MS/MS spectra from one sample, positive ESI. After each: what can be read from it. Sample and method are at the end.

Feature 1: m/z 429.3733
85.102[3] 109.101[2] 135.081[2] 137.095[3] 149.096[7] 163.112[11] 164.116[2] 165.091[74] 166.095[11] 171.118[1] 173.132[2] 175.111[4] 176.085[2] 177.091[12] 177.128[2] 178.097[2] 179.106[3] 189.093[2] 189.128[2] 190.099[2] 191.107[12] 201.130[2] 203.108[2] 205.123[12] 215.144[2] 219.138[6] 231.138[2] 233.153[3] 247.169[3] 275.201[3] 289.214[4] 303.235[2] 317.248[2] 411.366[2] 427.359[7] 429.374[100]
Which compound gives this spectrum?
Ion formula C29H49O2+; adduct and structure open. Estimated probability 0.98. Elutes at 544 s.
Chance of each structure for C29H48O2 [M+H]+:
  0.26 Cc1c(C)c2c(c(C)c1O)CCC(C)(C=CCC(C)CCCC(C)CCCC(C)C)O2
  0.74 none of these

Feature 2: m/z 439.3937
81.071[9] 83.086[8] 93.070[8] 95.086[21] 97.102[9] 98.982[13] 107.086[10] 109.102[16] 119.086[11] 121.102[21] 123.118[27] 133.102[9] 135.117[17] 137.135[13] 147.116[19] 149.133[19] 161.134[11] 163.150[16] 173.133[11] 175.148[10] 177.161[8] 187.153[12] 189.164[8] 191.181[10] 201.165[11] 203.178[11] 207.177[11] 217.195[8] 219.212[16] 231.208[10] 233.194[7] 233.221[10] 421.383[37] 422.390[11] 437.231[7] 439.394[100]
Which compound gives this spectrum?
Ion formula C31H51O+; adduct and structure open. Estimated probability 1.00. Elutes at 534 s.

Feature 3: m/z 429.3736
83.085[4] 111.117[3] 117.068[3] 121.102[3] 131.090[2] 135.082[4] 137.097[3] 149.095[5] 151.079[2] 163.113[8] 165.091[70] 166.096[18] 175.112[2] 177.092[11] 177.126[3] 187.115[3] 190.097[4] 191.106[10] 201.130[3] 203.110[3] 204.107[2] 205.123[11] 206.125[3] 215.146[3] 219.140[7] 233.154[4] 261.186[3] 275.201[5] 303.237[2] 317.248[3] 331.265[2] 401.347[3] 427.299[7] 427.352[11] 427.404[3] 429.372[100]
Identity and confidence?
Ion formula C29H49O2+; adduct and structure open. Estimated probability 0.97. Elutes at 543 s.

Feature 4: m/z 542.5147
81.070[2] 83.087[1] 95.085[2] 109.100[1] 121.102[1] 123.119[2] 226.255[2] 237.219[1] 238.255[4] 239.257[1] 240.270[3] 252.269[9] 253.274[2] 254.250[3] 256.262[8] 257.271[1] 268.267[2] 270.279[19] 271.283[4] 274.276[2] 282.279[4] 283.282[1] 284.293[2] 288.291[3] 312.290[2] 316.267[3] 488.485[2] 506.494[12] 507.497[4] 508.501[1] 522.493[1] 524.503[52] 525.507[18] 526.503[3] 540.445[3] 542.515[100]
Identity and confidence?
Likely formula C33H67NO4 ([M+H]+, ion C33H68NO4+). Estimated probability 0.96. Elutes at 543 s.

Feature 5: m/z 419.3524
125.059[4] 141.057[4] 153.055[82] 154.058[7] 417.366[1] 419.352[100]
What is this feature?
Likely formula C27H46O3 ([M+H]+, ion C27H47O3+). Estimated probability 0.91. Elutes at 540 s.
Chance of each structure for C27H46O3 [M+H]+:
  0.08 CCCCCCCCCCCCCCCCCCCCC1=CC(=O)C=C(OC)C1=O (in silico)
  0.04 COc1c(O)cc(O)cc1CCC(C)CCCC(C)CCCC(C)CCC=C(C)C
  0.88 none of these

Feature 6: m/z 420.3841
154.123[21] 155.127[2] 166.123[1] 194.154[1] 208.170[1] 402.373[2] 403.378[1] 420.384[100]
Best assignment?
Likely formula C27H49NO2 ([M+H]+, ion C27H50NO2+). Estimated probability 0.71. Elutes at 524 s.

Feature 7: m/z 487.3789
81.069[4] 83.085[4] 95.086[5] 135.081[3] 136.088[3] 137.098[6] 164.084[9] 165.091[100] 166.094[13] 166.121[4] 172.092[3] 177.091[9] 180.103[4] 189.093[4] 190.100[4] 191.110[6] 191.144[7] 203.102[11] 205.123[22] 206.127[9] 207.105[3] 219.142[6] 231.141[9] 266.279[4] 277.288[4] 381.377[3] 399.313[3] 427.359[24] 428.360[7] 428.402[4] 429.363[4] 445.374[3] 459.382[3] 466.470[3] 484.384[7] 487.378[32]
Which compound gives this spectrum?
Ion formula C31H51O4+; adduct and structure open. Estimated probability 0.90. Elutes at 525 s.

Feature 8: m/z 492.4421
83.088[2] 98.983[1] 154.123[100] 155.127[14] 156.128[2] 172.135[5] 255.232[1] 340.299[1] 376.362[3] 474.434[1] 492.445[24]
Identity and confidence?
Ion formula C31H58NO3+; adduct and structure open. Estimated probability 1.00. Elutes at 533 s.

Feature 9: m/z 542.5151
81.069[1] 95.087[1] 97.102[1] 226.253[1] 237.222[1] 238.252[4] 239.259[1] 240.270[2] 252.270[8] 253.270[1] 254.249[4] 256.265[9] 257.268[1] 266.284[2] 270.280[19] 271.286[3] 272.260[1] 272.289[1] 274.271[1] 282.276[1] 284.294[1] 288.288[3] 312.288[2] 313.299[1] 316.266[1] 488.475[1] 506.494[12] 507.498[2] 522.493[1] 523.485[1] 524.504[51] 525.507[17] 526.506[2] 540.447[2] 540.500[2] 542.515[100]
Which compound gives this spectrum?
Likely formula C33H67NO4 ([M+H]+, ion C33H68NO4+). Estimated probability 0.97. Elutes at 544 s.

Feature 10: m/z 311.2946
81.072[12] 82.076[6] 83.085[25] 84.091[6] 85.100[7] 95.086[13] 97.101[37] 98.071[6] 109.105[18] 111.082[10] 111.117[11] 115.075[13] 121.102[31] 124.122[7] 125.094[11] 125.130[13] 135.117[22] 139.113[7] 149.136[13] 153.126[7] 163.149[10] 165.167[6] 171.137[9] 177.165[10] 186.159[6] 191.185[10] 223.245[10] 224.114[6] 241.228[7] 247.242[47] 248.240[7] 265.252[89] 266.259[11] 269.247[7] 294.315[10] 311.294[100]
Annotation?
Likely formula C20H38O2 ([M+H]+, ion C20H39O2+). Estimated probability 0.93. Elutes at 527 s.

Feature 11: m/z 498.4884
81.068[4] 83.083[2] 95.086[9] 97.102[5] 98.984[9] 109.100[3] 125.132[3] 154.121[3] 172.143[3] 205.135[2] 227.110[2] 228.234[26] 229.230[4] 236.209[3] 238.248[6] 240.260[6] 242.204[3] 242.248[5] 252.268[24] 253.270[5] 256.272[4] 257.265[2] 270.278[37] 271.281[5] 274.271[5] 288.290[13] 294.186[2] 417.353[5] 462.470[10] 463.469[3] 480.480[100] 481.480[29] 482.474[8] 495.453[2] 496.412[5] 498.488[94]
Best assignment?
Likely formula C31H63NO3 ([M+H]+, ion C31H64NO3+). Estimated probability 0.95. Elutes at 545 s.

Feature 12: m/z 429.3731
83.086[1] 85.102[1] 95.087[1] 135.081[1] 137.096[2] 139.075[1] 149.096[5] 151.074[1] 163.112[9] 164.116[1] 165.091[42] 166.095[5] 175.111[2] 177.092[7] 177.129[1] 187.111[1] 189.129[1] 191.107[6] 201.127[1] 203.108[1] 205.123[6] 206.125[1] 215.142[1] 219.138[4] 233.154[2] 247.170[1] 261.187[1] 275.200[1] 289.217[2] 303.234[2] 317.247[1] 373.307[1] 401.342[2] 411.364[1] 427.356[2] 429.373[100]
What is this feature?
Ion formula C29H49O2+; adduct and structure open. Estimated probability 0.96. Elutes at 546 s.

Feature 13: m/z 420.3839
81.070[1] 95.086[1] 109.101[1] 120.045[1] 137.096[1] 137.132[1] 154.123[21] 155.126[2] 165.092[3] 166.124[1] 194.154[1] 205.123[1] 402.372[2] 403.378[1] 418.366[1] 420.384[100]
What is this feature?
Ion formula C27H50NO2+; adduct and structure open. Estimated probability 0.98. Elutes at 523 s.

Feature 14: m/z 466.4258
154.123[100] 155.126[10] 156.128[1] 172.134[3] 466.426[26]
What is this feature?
Ion formula C29H56NO3+; adduct and structure open. Estimated probability 0.98. Elutes at 530 s.

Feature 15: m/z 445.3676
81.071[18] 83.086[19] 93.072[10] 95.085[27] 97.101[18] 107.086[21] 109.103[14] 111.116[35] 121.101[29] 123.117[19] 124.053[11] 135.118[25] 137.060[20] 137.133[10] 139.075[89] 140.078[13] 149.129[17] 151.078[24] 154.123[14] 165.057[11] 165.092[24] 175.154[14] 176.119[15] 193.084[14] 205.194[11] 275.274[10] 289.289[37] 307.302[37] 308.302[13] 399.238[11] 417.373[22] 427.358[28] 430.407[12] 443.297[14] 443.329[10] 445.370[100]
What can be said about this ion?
Ion formula C29H49O3+; adduct and structure open. Estimated probability 0.90. Elutes at 540 s.

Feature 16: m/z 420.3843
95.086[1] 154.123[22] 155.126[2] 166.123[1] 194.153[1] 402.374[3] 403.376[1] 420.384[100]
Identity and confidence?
Likely formula C27H49NO2 ([M+H]+, ion C27H50NO2+). Estimated probability 0.71. Elutes at 525 s.

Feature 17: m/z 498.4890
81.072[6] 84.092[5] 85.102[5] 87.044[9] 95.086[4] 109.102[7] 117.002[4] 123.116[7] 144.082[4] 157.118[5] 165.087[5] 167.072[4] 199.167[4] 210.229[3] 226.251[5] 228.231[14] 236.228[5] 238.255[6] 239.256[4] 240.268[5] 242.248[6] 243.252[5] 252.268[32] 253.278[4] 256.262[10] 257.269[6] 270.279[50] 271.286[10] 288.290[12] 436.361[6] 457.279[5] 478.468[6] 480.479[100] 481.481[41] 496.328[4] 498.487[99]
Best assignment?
Likely formula C31H63NO3 ([M+H]+, ion C31H64NO3+). Estimated probability 0.96. Elutes at 544 s.

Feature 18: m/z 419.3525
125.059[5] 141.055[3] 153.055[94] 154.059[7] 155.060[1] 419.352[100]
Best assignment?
Likely formula C27H46O3 ([M+H]+, ion C27H47O3+). Estimated probability 0.91. Elutes at 539 s.
Chance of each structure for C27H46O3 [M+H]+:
  0.08 CCCCCCCCCCCCCCCCCCCCC1=CC(=O)C=C(OC)C1=O (in silico)
  0.04 COc1c(O)cc(O)cc1CCC(C)CCCC(C)CCCC(C)CCC=C(C)C
  0.88 none of these

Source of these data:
Source: Homo sapiens
MS platform: maXis impact HD
Sample: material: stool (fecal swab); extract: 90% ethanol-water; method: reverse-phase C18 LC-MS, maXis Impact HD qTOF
Study: American Gut Phase 1 - Metabolomics
